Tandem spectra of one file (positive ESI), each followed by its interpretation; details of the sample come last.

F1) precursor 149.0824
67.0292 (100, C3H3N2+), 81.0448 (5, C4H5N2+), 107.0607 (5, C6H7N2+), 108.0440 (3), 108.0558 (7, C5H6N3+), 108.0685 (12, C6H8N2+•), 109.0760 (4), 122.0714 (16, C6H8N3+), 140.0814 (2), 149.0822 (17, precursor)
Assignment: The ion is C7H9N4+. Observed at 600 s.

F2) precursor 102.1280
57.0702 (3, C4H9+), 58.0654 (5, C3H8N+), 60.0810 (13, C3H10N+), 72.0809 (2, C4H10N+), 74.0965 (14, C4H12N+), 102.1279 (100, precursor)
Assignment: The ion is C6H16N+. Class: Organonitrogen compounds. Observed at 579 s.

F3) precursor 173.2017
55.0545 (5, C4H7+), 60.9433 (3), 72.0809 (18, C4H10N+), 90.9037 (4), 91.0292 (5), 100.1122 (100, C6H14N+), 128.1437 (57, C8H18N+)
Assignment: Ion C10H25N2+, likely [M+H]+ of C10H24N2; structure open. Observed at 594 s.

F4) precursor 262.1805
57.0702 (17, C4H9+), 58.0654 (36, C3H8N+), 80.0307 (6), 220.1690 (6, C14H22NO+), 262.1808 (100, precursor)
Assignment: The ion is C16H24NO2+. Observed at 597 s.

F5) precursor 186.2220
57.0701 (13, C4H9+), 62.9293 (6), 74.0965 (5, C4H12N+), 121.9664 (8), 130.1592 (18, C8H20N+), 144.9834 (3), 155.0671 (3), 186.2218 (100, precursor)
Assignment: The ion is C12H28N+. Observed at 587 s.

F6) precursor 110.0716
50.0610 (1), 54.0344 (2, C3H4N+), 56.0499 (2, C3H6N+), 68.0497 (11, C4H6N+), 69.0448 (29, C3H5N2+), 83.0604 (7, C4H7N2+), 93.0449 (9, C5H5N2+), 93.0617 (2), 110.0715 (100, precursor)
Assignment: The ion is C5H8N3+. Observed at 578 s.

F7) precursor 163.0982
54.0342 (99, C3H4N+), 81.0448 (95, C4H5N2+), 82.0527 (47), 95.0606 (15, C5H7N2+), 97.0763 (8, C5H9N2+), 122.0716 (100, C6H8N3+), 123.0793 (16, C6H9N3+•), 136.0872 (10, C7H10N3+), 140.0825 (10), 163.0983 (32, precursor)
Assignment: The ion is C8H11N4+. Observed at 595 s.

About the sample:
Organism: Mus musculus
Instrument: Q Exactive
Study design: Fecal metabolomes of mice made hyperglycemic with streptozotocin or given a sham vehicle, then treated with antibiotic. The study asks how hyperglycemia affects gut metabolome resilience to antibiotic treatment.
Strain: C57BL/6J
Material: feces
Method: Q Exactive
Dataset: Hyperglycemic Gut Antibiotic Resilience
